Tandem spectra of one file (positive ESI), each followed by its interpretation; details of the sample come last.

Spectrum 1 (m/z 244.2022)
[100.076 70.5] <C5H10NO+>; [114.091 64.3] <C6H12NO+>; [128.107 8.7] <C7H14NO+>; [203.053 6.1]; [227.176 4.6] <C12H23N2O2+ (loss of NH3)>
[244.202 100.0] <C12H26N3O2+ (precursor)>
Assignment: Ion formula C12H26N3O2+; adduct and structure open. Likely class: Carboxylic acids and derivatives. Confidence 1.00. It comes off at 24 s.

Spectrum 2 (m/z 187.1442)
[56.965 4.4]; [72.045 6.4] <C3H6NO+>; [72.081 18.4] <C4H10N+>; [86.060 12.0] <C4H8NO+>; [86.993 4.8]
[99.044 5.5] <C5H7O2+ (loss of C4H12N2)>; [105.003 17.8]; [114.092 61.8] <C6H12NO+ (loss of C3H7NO)>; [119.019 5.1]; [123.014 5.2]
[128.107 100.0] <C7H14NO+ (loss of C2H5NO)>; [159.014 4.8]; [187.144 53.0] <C9H19N2O2+ (precursor)>
Assignment: C9H19N2O2+; most likely C9H18N2O2 as [M+H]+. No structure assigned. Confidence 0.97. It comes off at 24 s.

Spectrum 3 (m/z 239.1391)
[72.045 10.9] <C3H6NO+>; [72.081 12.3] <C4H10N+>; [114.091 100.0] <C6H12NO+>; [126.055 10.9] <C6H8NO2+>; [148.112 4.4] <C10H14N+ (loss of C2H5NO3)>
[211.144 5.4] <C11H19N2O2+ (loss of CO)>; [239.139 72.9] <C12H19N2O3+ (precursor)>
Assignment: Ion formula C12H19N2O3+; adduct and structure open. Confidence 0.96. It comes off at 26 s.

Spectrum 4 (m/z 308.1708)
[57.034 4.6] <C3H5O+>; [84.081 4.6] <C5H10N+>; [104.071 35.6] <C4H10NO2+>; [140.107 18.7] <C8H14NO+>; [158.118 40.0] <C8H16NO2+>
[170.118 58.3] <C9H16NO2+>; [184.073 5.3]; [186.113 6.7] <C9H16NO3+>; [204.124 8.1] <C9H18NO4+>; [216.124 18.7] <C10H18NO4+ (loss of C3H8O3)>
[244.155 6.4] <C12H22NO4+ (loss of CH2O2 + H2O)>; [262.165 93.7] <C12H24NO5+ (loss of CH2O2)>; [290.159 6.7] <C13H24NO6+ (loss of H2O)>; [308.172 100.0] <C13H26NO7+ (precursor)>
Assignment: C13H26NO7+; most likely C13H25NO7 as [M+H]+. No structure assigned. Confidence 0.98. It comes off at 27 s.
Possible structures for C13H25NO7 [M+H]+ (probability): O=C(O)CCCCCCC(NCC(O)C(O)CO)C(=O)O (in silico), p=22%; other, p=78%

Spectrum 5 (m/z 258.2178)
[100.076 72.0] <C5H10NO+>; [114.092 19.5] <C6H12NO+>; [128.107 24.0] <C7H14NO+>; [142.123 9.1] <C8H16NO+>; [241.192 4.8]
[258.218 100.0] <C13H28N3O2+ (precursor)>
Assignment: C13H28N3O2+; most likely C13H27N3O2 as [M+H]+. No structure assigned. Confidence 0.85. It comes off at 28 s.
Possible structures for C13H27N3O2 [M+H]+ (probability): CCCC(=O)NCCCCNCCCNC(C)=O (in silico), p=12%; CCCC(=O)NCCCNCCCCNC(C)=O (in silico), p=7%; other, p=81%

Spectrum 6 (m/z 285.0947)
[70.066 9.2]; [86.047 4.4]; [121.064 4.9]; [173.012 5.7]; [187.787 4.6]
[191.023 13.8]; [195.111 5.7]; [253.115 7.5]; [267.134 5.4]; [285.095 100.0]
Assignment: No annotation. It comes off at 28 s.

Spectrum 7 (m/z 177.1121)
[56.965 11.5]; [62.982 16.8]; [89.060 100.0] <C4H9O2+ (loss of C4H8O2)>; [93.070 8.1] <C7H9+ (loss of CH8O4)>; [117.070 7.0]
[128.951 9.3]; [131.001 7.6]; [133.086 7.0] <C6H13O3+ (loss of C2H4O)>; [146.961 11.6]; [149.012 20.9]
[149.060 16.4]; [159.081 7.1]; [167.023 11.0]; [177.113 21.7] <C8H17O4+ (precursor)>
Assignment: Ion formula C8H17O4+; adduct and structure open. Confidence 0.97. It comes off at 33 s.

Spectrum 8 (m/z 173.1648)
[56.965 7.8]; [57.070 5.3] <C4H9+>; [72.081 46.0] <C4H10N+>; [85.065 9.3] <C5H9O+ (loss of C4H12N2)>; [114.091 16.6] <C6H12NO+ (loss of C3H9N)>
[150.014 4.3]; [156.138 100.0] <C9H18NO+ (loss of NH3)>; [173.165 29.0] <C9H21N2O+ (precursor)>
Assignment: C9H21N2O+; most likely C9H20N2O as [M+H]+. No structure assigned. Confidence 0.97. It comes off at 36 s.

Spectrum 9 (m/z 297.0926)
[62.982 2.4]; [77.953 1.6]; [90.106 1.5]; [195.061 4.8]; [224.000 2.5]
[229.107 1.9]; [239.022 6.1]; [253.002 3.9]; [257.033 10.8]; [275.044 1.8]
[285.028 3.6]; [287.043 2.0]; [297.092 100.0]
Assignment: Unassigned. It comes off at 41 s.

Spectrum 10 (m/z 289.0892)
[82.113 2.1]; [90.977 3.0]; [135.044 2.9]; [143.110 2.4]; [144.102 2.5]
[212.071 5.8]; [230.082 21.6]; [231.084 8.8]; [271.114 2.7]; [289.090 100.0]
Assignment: No confident match or formula. It comes off at 42 s.

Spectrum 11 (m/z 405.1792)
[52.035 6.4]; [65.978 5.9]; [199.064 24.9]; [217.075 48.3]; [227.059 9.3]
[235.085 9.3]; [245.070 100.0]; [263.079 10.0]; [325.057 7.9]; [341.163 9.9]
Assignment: Unassigned. It comes off at 45 s.

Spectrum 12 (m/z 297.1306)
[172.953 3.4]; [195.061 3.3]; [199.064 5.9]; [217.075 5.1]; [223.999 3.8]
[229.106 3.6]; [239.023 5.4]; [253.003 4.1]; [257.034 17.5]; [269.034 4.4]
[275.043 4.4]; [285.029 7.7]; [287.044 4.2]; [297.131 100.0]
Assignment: No confident match or formula. It comes off at 47 s.

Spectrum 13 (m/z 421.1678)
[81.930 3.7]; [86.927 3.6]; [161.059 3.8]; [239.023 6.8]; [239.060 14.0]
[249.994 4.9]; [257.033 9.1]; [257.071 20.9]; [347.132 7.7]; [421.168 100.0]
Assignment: Unassigned. It comes off at 78 s.

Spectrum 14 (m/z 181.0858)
[71.050 5.9]; [83.049 6.3] <C5H7O+ (loss of C5H6O2)>; [93.070 16.0] <C7H9+ (loss of C3H4O3)>; [95.049 32.3] <C6H7O+ (loss of C4H6O2)>; [99.044 40.0]
[107.086 8.9] <C8H11+ (loss of C2H2O3)>; [111.080 14.5] <C7H11O+ (loss of C3H2O2)>; [117.070 9.0]; [121.065 15.9] <C8H9O+ (loss of C2H4O2)>; [135.080 61.0] <C9H11O+ (loss of CH2O2)>
[139.075 7.4] <C8H11O2+ (loss of C2H2O)>; [153.091 17.1] <C9H13O2+ (loss of CO)>; [163.075 62.4] <C10H11O2+ (loss of H2O)>; [181.086 100.0] <C10H13O3+ (precursor)>
Assignment: Level 3: related to the [M+H-H2O]+ ion of 3,4-dihydroxyphenylglycol, OCC(O)c1ccc(O)c(O)c1, with +C2H4 (+28.0313 Da). 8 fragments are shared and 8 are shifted. Ion formula C10H13O3+. The formula is firmer than the structure. It comes off at 100 s.

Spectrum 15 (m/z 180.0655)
[94.065 100.0] <C6H8N+ (loss of C3H2O3)>; [136.076 18.0] <C8H10NO+ (loss of CO2)>; [138.055 11.4] <C7H8NO2+ (loss of C2H2O)>; [162.055 13.6] <C9H8NO2+ (loss of H2O)>; [180.066 50.6] <C9H10NO3+ (precursor)>
Assignment: Level 2: 4-Acetamidobenzoic acid | C9H9NO3 | [M+H]+ | CC(=O)Nc1ccc(C(=O)O)cc1 No standard was run, so an isomer is possible. It comes off at 112 s.

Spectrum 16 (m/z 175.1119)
[93.070 13.2] <C7H9+ (loss of C5H6O)>; [95.049 13.0] <C6H7O+ (loss of C6H8)>; [105.070 13.1] <C8H9+ (loss of C4H6O)>; [115.055 7.1] <C9H7+ (loss of C3H8O)>; [119.086 10.5] <C9H11+ (loss of C3H4O)>
[129.070 10.4] <C10H9+ (loss of C2H6O)>; [131.086 12.0] <C10H11+ (loss of C2H4O)>; [133.101 29.4] <C10H13+ (loss of C2H2O)>; [142.078 6.9] <C11H10+•>; [147.081 15.3] <C10H11O+ (loss of C2H4)>
[147.117 8.4] <C11H15+ (loss of CO)>; [157.102 13.7] <C12H13+ (loss of H2O)>; [160.052 19.9]; [175.112 100.0] <C12H15O+ (precursor)>
Assignment: Ion formula C12H15O+; adduct and structure open. Confidence 1.00. It comes off at 119 s.

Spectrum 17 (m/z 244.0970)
[96.044 61.5] <C5H6NO+>; [103.054 35.7] <C8H7+>; [107.049 27.4] <C7H7O+>; [131.049 52.9] <C9H7O+>; [184.103 6.6]
[244.097 100.0] <C14H14NO3+ (precursor)>
Assignment: Ion formula C14H14NO3+; adduct and structure open. Confidence 0.94. It comes off at 120 s.
Possible structures for C14H14NO3 [M]+ (probability): 2-(3-hydroxypyridin-1-ium-1-yl)-3-phenylpropanoate, O=C(O)C(Cc1ccccc1)[n+]1cccc(O)c1, p=30%; other, p=70%

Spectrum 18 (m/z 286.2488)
[86.060 6.1] <C4H8NO+>; [114.092 72.1] <C6H12NO+>; [120.863 5.5]; [128.107 8.1] <C7H14NO+>; [142.123 48.0] <C8H16NO+>
[156.139 7.0] <C9H18NO+>; [245.072 5.5]; [270.788 5.5]; [286.249 100.0] <C15H32N3O2+ (precursor)>
Assignment: Ion formula C15H32N3O2+; adduct and structure open. Confidence 0.96. It comes off at 123 s.

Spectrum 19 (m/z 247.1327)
[69.034 22.1] <C4H5O+>; [95.049 28.2] <C6H7O+>; [105.070 31.2] <C8H9+>; [119.086 22.8] <C9H11+>; [123.080 24.9] <C8H11O+>
[145.101 23.9] <C11H13+>; [157.101 38.2] <C12H13+ (loss of C3H6O3)>; [159.081 24.2] <C11H11O+ (loss of C4H8O2)>; [159.117 28.4] <C12H15+ (loss of C3H4O3)>; [187.112 40.9] <C13H15O+ (loss of C2H4O2)>
[201.128 28.6] <C14H17O+ (loss of CH2O2)>; [211.112 26.4] <C15H15O+ (loss of 2 H2O)>; [229.122 31.8] <C15H17O2+ (loss of H2O)>; [247.133 100.0] <C15H19O3+ (precursor)>
Assignment: Ion formula C15H19O3+; adduct and structure open. Confidence 1.00. It comes off at 136 s.

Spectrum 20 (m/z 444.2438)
[58.905 4.8]; [87.044 17.9] <C4H7O2+>; [89.060 12.4] <C4H9O2+>; [103.039 100.0] <C4H7O3+>; [103.076 6.8] <C5H11O2+>
[133.086 14.8] <C6H13O3+>; [147.066 12.0] <C6H11O4+>; [191.091 10.2] <C8H15O5+>; [198.249 5.2]; [218.070 5.1]
[235.119 13.6] <C10H19O6+>; [353.184 11.2] <C18H27NO6+•>; [399.187 8.0] <C16H31O11+ (loss of C2H7N)>; [444.242 10.4] <C18H38NO11+ (precursor)>
Assignment: C18H38NO11+; most likely C18H34O11 as [M+NH4]+. No structure assigned. Confidence 0.95. It comes off at 142 s.
Possible structures for C18H34O11 [M+NH4]+ (probability): CCOC(=O)COCCOCCOCCOCCOCCOCCOCC(=O)O (in silico), p=12%; COC(=O)COCCOCCOCCOCCOCCOCCOCC(=O)OC, p=5%; COC(=O)CCOCCOCCOCCOCCOCCOCCOCC(=O)O, p=5%; other, p=78%

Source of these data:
Sample origin: Homo sapiens
Acquired on: Q Exactive
This injection: time: day 12; method: C18 reverse phase, positive ESI, Q Exactive; material: feces swab; extract: ethanol-water (9:1); treatment: bacteriophage therapy with antibiotics; clinical group: Staphylococcus aureus device infection
Dataset: Bacteriophage
